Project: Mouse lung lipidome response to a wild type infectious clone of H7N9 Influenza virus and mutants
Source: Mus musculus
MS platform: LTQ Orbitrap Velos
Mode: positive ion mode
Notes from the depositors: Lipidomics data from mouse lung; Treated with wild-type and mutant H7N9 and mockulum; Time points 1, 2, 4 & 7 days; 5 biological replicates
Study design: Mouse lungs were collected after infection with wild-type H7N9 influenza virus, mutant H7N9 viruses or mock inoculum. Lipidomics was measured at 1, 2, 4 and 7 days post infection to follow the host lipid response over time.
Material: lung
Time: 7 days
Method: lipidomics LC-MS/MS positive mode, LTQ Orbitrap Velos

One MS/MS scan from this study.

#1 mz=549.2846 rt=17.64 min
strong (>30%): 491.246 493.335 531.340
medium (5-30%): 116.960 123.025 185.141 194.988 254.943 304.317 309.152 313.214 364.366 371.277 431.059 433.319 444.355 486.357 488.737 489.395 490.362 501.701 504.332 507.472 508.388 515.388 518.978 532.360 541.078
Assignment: Not annotated.
